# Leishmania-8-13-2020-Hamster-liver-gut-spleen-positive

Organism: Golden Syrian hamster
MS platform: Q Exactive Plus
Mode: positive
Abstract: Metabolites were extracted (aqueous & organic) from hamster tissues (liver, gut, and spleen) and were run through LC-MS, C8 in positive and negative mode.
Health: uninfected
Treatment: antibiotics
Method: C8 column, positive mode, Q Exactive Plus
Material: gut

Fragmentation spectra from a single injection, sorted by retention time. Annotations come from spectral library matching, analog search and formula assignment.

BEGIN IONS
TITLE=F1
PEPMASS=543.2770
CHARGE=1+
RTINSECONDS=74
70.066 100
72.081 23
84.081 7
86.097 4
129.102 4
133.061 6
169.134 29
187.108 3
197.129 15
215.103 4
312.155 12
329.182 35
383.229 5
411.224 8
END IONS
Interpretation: Ion C23H39N6O9+, likely [M+H]+ of C23H38N6O9; structure open. (p = 0.98).
Chance of each structure for C23H38N6O9 [M+H]+: 20% CC(C)C(N)C(=O)NC(CC(=O)O)C(=O)N1CCCC1C(=O)NC(C(=O)NC(CC(N)=O)C(=O)O)C(C)C (in silico); 80% other
Peaks: 70.066 = C4H8N+; 72.081 = C4H10N+; 84.081 = C5H10N+; 86.097 = C5H12N+; 129.102 = C6H13N2O+; 133.061 = C4H9N2O3+; 169.134 = C9H17N2O+; 197.129 = C10H17N2O2+; 411.224 = C19H31N4O6+

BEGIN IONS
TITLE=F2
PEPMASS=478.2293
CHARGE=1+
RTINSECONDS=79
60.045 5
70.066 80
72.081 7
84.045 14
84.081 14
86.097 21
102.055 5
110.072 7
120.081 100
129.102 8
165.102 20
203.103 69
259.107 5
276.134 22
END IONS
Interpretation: Ion C22H32N5O7+, likely [M+H]+ of C22H31N5O7; structure open. Likely class: Polypeptides. (p = 0.95).
Chance of each structure for C22H31N5O7 [M+H]+: 21% NC(=O)CCC(NC(=O)C(N)Cc1ccccc1)C(=O)N1CCCC1C(=O)NC(CO)C(=O)O (in silico); 79% other
Peaks: 60.045 = C2H6NO+; 70.066 = C4H8N+; 72.081 = C4H10N+; 84.045 = C4H6NO+; 84.081 = C5H10N+; 86.097 = C5H12N+; 102.055 = C4H8NO2+; 110.072 = C5H8N3+; 120.081 = C8H10N+; 129.102 = C6H13N2O+; 165.102 = C9H13N2O+; 203.103 = C8H15N2O4+; 276.134 = C14H18N3O3+

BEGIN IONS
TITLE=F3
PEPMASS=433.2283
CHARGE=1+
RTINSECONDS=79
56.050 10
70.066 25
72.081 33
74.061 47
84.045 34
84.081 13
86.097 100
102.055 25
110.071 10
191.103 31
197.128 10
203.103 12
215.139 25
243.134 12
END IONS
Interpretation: Ion C18H33N4O8+, likely [M+H]+ of C18H32N4O8; structure open. (p = 0.98).
Peaks: 56.050 = C3H6N+; 70.066 = C4H8N+; 72.081 = C4H10N+; 74.061 = C3H8NO+; 84.045 = C4H6NO+; 84.081 = C5H10N+; 86.097 = C5H12N+; 102.055 = C4H8NO2+; 110.071 = C5H8N3+; 191.103 = C7H15N2O4+; 197.128 = C10H17N2O2+; 203.103 = C8H15N2O4+; 215.139 = C10H19N2O3+; 243.134 = C11H19N2O4+

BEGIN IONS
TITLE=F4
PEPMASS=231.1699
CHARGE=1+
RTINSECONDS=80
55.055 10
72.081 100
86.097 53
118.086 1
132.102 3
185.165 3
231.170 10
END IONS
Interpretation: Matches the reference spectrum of ValylIsoleucine. Formula C11H22N2O3, ion [M+H]+, structure CCC(C)C(NC(=O)C(N)C(C)C)C(=O)O. No standard was run, so an isomer is possible.
Peaks: 55.055 = C4H7+; 72.081 = C4H10N+; 86.097 = C5H12N+; 132.102 = C6H14NO2+ loss of C5H9NO; 185.165 = C10H21N2O+ loss of CH2O2; 231.170 = precursor

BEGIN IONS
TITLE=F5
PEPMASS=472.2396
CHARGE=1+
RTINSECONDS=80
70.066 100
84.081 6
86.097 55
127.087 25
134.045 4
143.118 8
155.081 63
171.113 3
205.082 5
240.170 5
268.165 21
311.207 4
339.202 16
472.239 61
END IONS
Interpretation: Ion C20H34N5O8+, likely [M+H]+ of C20H33N5O8; structure open. Likely class: Polypeptides. (p = 0.99).
Peaks: 70.066 = C4H8N+; 84.081 = C5H10N+; 86.097 = C5H12N+; 127.087 = C6H11N2O+; 143.118 = C7H15N2O+; 155.081 = C7H11N2O2+; 205.082 = C7H13N2O5+; 240.170 = C12H22N3O2+; 268.165 = C13H22N3O3+; 472.239 = precursor

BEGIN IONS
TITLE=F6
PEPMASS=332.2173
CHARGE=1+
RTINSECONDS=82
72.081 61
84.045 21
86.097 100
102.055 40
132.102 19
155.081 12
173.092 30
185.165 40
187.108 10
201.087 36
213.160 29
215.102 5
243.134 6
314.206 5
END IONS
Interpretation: Ion C15H30N3O5+, likely [M+H]+ of C15H29N3O5; structure open. (p = 0.93).
Chance of each structure for C15H29N3O5 [M+H]+: 9% Ile-Ile-Ser, CCC(C)C(N)C(=O)NC(C(=O)NC(CO)C(=O)O)C(C)CC; 8% Ile-Leu-Ser, CCC(C)C(N)C(=O)NC(CC(C)C)C(=O)NC(CO)C(=O)O; 7% Leu-Ile-Ser, CCC(C)C(NC(=O)C(N)CC(C)C)C(=O)NC(CO)C(=O)O; 5% Leu-Leu-Ser, CC(C)CC(N)C(=O)NC(CC(C)C)C(=O)NC(CO)C(=O)O; 71% other
Peaks: 72.081 = C4H10N+; 84.045 = C4H6NO+; 86.097 = C5H12N+; 102.055 = C4H8NO2+; 132.102 = C6H14NO2+; 155.081 = C7H11N2O2+; 173.092 = C7H13N2O3+; 185.165 = C10H21N2O+; 187.108 = C8H15N2O3+; 201.087 = C8H13N2O4+; 213.160 = C11H21N2O2+; 215.102 = C9H15N2O4+; 243.134 = C11H19N2O4+ loss of C4H11NO

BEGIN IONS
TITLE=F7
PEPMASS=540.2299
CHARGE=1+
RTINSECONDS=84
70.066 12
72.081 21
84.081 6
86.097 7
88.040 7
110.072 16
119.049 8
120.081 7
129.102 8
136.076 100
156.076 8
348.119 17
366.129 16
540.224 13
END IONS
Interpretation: Ion C23H34N5O10+, likely [M+H]+ of C23H33N5O10; structure open. Likely class: Polypeptides. (p = 0.91).
Chance of each structure for C23H33N5O10 [M+H]+: 16% CC(C)C(NC(=O)C(Cc1ccc(O)cc1)NC(=O)C(CO)NC(=O)C(N)CC(=O)O)C(=O)NCC(=O)O (in silico); 84% other
Peaks: 70.066 = C4H8N+; 72.081 = C4H10N+; 84.081 = C5H10N+; 86.097 = C5H12N+; 88.040 = C3H6NO2+; 110.072 = C5H8N3+; 119.049 = C8H7O+; 120.081 = C8H10N+; 129.102 = C6H13N2O+; 136.076 = C8H10NO+; 156.076 = C6H10N3O2+; 348.119 = C16H18N3O6+; 366.129 = C16H20N3O7+

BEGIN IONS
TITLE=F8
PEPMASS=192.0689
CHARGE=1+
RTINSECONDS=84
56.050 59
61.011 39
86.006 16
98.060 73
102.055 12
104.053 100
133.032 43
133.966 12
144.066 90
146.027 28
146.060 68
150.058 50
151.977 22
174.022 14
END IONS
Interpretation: [M+H]+, C7H13NO3S, CSCCC(NC(C)=O)C(=O)O, N-acetyl-dl-methionine [level 2].
Peaks: 56.050 = C3H6N+; 61.011 = C2H5S+; 86.006 = C3H4NS+; 98.060 = C5H8NO+ loss of C2H6O2S; 102.055 = C4H8NO2+ loss of C3H6OS; 104.053 = C4H10NS+ loss of C3H4O3; 133.032 = C5H9O2S+ (piece *C(CCSC)C(=O)O); 144.066 = C6H10NO3+ loss of CH4S; 146.027 = C5H8NO2S+ loss of C2H6O; 150.058 = C5H12NO2S+ loss of C2H2O

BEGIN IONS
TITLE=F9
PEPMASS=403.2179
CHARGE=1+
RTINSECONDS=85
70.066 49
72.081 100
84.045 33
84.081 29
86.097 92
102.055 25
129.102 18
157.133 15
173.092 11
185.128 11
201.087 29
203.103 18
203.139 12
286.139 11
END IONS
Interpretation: Ion C17H31N4O7+, likely [M+H]+ of C17H30N4O7; structure open. (p = 0.96).
Peaks: 70.066 = C4H8N+; 72.081 = C4H10N+; 84.045 = C4H6NO+; 84.081 = C5H10N+; 86.097 = C5H12N+; 102.055 = C4H8NO2+; 129.102 = C6H13N2O+; 157.133 = C8H17N2O+; 173.092 = C7H13N2O3+; 185.128 = C9H17N2O2+; 201.087 = C8H13N2O4+; 203.103 = C8H15N2O4+; 203.139 = C9H19N2O3+; 286.139 = C12H20N3O5+

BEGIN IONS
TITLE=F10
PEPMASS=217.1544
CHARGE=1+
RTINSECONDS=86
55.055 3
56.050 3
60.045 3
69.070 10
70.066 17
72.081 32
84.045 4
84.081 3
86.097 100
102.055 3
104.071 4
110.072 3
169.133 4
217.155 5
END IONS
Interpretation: Ion C10H21N2O3+, likely [M+H]+ of C10H20N2O3; structure open. (p = 0.97).
Peaks: 69.070 = C5H9+; 70.066 = C4H8N+; 72.081 = C4H10N+; 86.097 = C5H12N+; 104.071 = C4H10NO2+; 217.155 = precursor

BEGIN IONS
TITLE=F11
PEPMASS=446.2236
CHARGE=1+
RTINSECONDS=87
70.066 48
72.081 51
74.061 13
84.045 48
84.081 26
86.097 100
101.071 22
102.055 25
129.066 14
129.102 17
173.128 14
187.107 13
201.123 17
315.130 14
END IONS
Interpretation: Ion C18H32N5O8+, likely [M+H]+ of C18H31N5O8; structure open. (p = 0.92).
Peaks: 70.066 = C4H8N+; 72.081 = C4H10N+; 74.061 = C3H8NO+; 84.045 = C4H6NO+; 84.081 = C5H10N+; 86.097 = C5H12N+; 101.071 = C4H9N2O+; 102.055 = C4H8NO2+; 129.066 = C5H9N2O2+; 129.102 = C6H13N2O+; 173.128 = C8H17N2O2+; 315.130 = C12H19N4O6+

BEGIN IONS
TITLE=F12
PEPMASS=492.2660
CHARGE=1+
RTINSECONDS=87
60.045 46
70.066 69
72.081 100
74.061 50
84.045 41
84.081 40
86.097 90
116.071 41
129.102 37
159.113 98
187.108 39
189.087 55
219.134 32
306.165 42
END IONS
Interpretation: Ion C20H38N5O9+, likely [M+H]+ of C20H37N5O9; structure open. (p = 0.98).
Chance of each structure for C20H37N5O9 [M+H]+: 19% CC(C)C(NC(=O)C(NC(=O)C(CO)NC(=O)C(NC(=O)C(N)CO)C(C)C)C(C)O)C(=O)O (in silico); 3% CC(C)C(NC(=O)C(N)CO)C(=O)NC(CO)C(=O)NC(C(=O)NC(C(=O)O)C(C)O)C(C)C (in silico); 78% other
Peaks: 60.045 = C2H6NO+; 70.066 = C4H8N+; 72.081 = C4H10N+; 74.061 = C3H8NO+; 84.045 = C4H6NO+; 84.081 = C5H10N+; 86.097 = C5H12N+; 116.071 = C5H10NO2+; 129.102 = C6H13N2O+; 159.113 = C7H15N2O2+; 187.108 = C8H15N2O3+; 189.087 = C7H13N2O4+; 219.134 = C9H19N2O4+; 306.165 = C12H24N3O6+
